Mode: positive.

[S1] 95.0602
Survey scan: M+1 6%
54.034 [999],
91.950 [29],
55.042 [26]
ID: Ion formula C5H7N2+; adduct and structure open. (p = 1.00). tR 9.9 min. CE 53.
Peaks: 54.034 C3H4N+ loss of C2H3N

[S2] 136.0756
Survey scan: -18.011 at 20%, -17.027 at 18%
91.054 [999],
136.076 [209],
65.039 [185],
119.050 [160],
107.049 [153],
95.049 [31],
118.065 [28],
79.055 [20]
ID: Ion formula C8H10NO+; adduct and structure open. Likely class: Phenols. May be an in-source fragment. (p = 1.00). tR 9.9 min. CE 53.
Peaks: 65.039 C5H5+ loss of C3H5NO; 91.054 C7H7+ loss of CH3NO; 107.049 C7H7O+ loss of CH3N; 119.050 C8H7O+ loss of NH3; 136.076 precursor

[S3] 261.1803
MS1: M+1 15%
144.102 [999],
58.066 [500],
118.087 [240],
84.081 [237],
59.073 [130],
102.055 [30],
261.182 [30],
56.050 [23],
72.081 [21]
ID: Tentative composition C12H25N2O4+. (p = 0.52). tR 9.9 min. CE 53.
Peaks: 58.066 C3H8N+; 84.081 C5H10N+; 118.087 C5H12NO2+; 144.102 C7H14NO2+; 261.182 precursor

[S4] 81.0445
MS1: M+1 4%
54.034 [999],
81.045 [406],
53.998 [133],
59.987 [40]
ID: Ion formula C4H5N2+; adduct and structure open. (p = 0.99). tR 10.0 min. CE 53.
Peaks: 54.034 C3H4N+ loss of HCN; 81.045 precursor
Possible structures for C4H4N2 [M+H]+ (probability): Pyrimidine, c1cncnc1, p=14%; Pyrazine, c1cnccn1, p=8%; Pyridazine, c1ccnnc1, p=3%; none of these, p=75%

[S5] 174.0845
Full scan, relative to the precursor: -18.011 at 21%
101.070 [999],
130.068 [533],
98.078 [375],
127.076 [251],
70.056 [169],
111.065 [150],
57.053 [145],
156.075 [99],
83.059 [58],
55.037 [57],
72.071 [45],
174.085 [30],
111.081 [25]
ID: Not annotated. tR 10.1 min. CE 53.

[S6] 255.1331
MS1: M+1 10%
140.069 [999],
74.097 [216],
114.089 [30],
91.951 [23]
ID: No confident match or formula. tR 10.1 min. CE 53.

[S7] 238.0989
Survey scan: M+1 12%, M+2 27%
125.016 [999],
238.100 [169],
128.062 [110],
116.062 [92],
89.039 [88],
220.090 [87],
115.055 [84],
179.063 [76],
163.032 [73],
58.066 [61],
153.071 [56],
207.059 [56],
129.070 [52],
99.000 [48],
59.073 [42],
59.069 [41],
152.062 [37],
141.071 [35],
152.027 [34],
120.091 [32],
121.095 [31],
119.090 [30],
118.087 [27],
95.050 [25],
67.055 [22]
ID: Ion formula C13H17ClNO+; adduct and structure open. Likely class: Benzene and substituted derivatives. (p = 1.00). tR 10.1 min. CE 53.
Peaks: 58.066 C3H8N+; 89.039 C7H5+; 99.000 C5H4Cl+; 115.055 C9H7+; 125.016 C7H6Cl+; 128.062 C10H8+•; 129.070 C10H9+; 163.032 C10H8Cl+ loss of C3H9NO; 179.063 C11H12Cl+ loss of C2H5NO; 207.059 C12H12ClO+ loss of CH5N; 220.090 C13H15ClN+ loss of H2O; 238.100 precursor

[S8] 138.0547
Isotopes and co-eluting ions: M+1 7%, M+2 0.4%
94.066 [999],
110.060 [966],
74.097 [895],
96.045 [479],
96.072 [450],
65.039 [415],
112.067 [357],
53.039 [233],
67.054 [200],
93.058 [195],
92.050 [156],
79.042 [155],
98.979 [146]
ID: Ion formula C7H8NO2+; adduct and structure open. Likely class: Pyridines and derivatives. (p = 1.00). tR 10.1 min. CE 53.
Peaks: 53.039 C4H5+ loss of C3H3NO2; 65.039 C5H5+ loss of C2H3NO2; 67.054 C5H7+ loss of C2HNO2; 79.042 C5H5N+•; 92.050 C6H6N+ loss of CH2O2; 93.058 C6H7N+•; 94.066 C6H8N+ loss of CO2; 96.045 C5H6NO+ loss of C2H2O; 110.060 C6H8NO+ loss of CO

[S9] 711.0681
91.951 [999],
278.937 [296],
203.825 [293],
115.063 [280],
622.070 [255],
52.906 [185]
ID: Not annotated. tR 10.1 min. CE 53.

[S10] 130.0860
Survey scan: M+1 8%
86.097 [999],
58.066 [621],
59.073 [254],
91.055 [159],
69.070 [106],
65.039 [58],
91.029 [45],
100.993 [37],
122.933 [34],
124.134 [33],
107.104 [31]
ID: Ion formula C6H12NO2+; adduct and structure open. (p = 0.99). tR 10.2 min. CE 53.
Peaks: 58.066 C3H8N+ loss of C3H4O2; 65.039 C5H5+ loss of CH7NO2; 69.070 C5H9+ loss of CH3NO2; 86.097 C5H12N+ loss of CO2

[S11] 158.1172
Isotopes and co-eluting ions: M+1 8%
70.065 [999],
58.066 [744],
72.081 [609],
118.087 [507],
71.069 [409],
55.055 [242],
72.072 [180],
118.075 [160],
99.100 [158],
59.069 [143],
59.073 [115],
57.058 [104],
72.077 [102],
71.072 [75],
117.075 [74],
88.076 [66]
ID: Ion formula C8H16NO2+; adduct and structure open. (p = 0.97). tR 10.2 min. CE 53.
Peaks: 55.055 C4H7+; 58.066 C3H8N+; 70.065 C4H8N+ loss of C4H8O2; 72.081 C4H10N+ loss of C4H6O2; 88.076 C4H10NO+ loss of C4H6O; 118.087 C5H12NO2+ loss of C3H4

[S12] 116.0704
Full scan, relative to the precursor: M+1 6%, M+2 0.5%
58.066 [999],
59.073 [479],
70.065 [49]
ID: Ion formula C5H10NO2+; adduct and structure open. May be an in-source fragment. (p = 1.00). tR 10.2 min. CE 53.
Peaks: 58.066 C3H8N+ loss of C2H2O2; 70.065 C4H8N+ loss of CH2O2

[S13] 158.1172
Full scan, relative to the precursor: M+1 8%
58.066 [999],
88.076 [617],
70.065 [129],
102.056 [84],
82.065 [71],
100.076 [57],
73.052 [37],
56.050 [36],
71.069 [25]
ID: Ion formula C8H16NO2+; adduct and structure open. (p = 0.99). tR 10.2 min. CE 53.
Peaks: 58.066 C3H8N+; 70.065 C4H8N+ loss of C4H8O2; 82.065 C5H8N+ loss of C3H8O2; 88.076 C4H10NO+ loss of C4H6O; 100.076 C5H10NO+ loss of C3H6O; 102.056 C4H8NO2+ loss of C4H8

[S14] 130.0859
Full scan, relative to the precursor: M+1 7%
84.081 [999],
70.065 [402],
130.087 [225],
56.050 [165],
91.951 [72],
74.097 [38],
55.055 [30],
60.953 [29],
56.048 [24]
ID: C6H12NO2+; most likely C6H11NO2 as [M+H]+. No structure assigned. Likely class: Carboxylic acids and derivatives. (p = 0.95). tR 10.4 min. CE 53.
Peaks: 56.050 C3H6N+ loss of C3H6O2; 70.065 C4H8N+ loss of C2H4O2; 84.081 C5H10N+ loss of CH2O2; 130.087 precursor
Possible structures for C6H11NO2 [M+H]+ (probability): Pipecolic acid, O=C(O)C1CCCCN1, p=34%; N-Methyl-L-proline, CN1CCCC1C(=O)O, p=4%; none of these, p=62%

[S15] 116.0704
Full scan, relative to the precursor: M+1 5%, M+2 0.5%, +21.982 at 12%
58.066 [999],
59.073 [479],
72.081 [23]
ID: Ion formula C5H10NO2+; adduct and structure open. (p = 1.00). tR 10.4 min. CE 53.
Peaks: 58.066 C3H8N+ loss of C2H2O2
Possible structures for C5H10NO2 [M]+ (probability): C[N+](C)(C)C(=O)C=O (in silico), p=9%; C[N+](C)(C)C1OC1=O (in silico), p=3%; none of these, p=88%

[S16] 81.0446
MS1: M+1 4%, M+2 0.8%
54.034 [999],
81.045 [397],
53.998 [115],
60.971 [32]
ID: Ion formula C4H5N2+; adduct and structure open. (p = 0.92). tR 10.4 min. CE 53.
Peaks: 54.034 C3H4N+ loss of HCN; 81.045 precursor
Possible structures for C4H4N2 [M+H]+ (probability): Pyrimidine, c1cncnc1, p=7%; Pyrazine, c1cnccn1, p=7%; Pyridazine, c1ccnnc1, p=3%; none of these, p=83%

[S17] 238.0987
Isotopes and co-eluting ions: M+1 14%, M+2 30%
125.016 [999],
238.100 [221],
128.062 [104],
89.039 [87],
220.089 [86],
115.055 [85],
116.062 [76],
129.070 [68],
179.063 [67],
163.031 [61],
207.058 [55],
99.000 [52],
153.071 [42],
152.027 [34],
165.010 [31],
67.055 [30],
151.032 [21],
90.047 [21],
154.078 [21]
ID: Ketamine, C13H16ClNO, [M+H]+, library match (level 2). SMILES CNC1(c2ccccc2Cl)CCCCC1=O. Compound class: Benzenoids > Benzene and substituted derivatives. tR 10.5 min. CE 53.
Peaks: 67.055 C5H7+; 89.039 C7H5+; 99.000 C5H4Cl+; 115.055 C9H7+; 125.016 C7H6Cl+ chlorobenzyl; 128.062 C10H8+•; 129.070 C10H9+; 151.032 C9H8Cl+ loss of C4H9NO; 152.027 C8H7ClN+ loss of C5H10O; 163.031 C10H8Cl+ loss of C3H9NO; 165.010 C9H6ClO+ loss of C4H11N; 238.100 precursor

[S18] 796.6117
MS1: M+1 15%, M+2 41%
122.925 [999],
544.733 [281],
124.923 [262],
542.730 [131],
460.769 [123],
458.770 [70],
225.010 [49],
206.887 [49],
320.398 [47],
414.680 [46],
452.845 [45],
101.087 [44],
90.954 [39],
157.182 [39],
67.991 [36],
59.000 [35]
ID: No annotation. tR 10.6 min. CE 53.

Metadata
Organism or sample type: Rattus norvegicus
Mass spectrometer: Thermo Q Exactive Orbitrap
Time: 3 weeks treatment
Dose: 15 mg/kg/day
Health: control (group housed)
Treatment: fluoxetine
Material: serum
Sample: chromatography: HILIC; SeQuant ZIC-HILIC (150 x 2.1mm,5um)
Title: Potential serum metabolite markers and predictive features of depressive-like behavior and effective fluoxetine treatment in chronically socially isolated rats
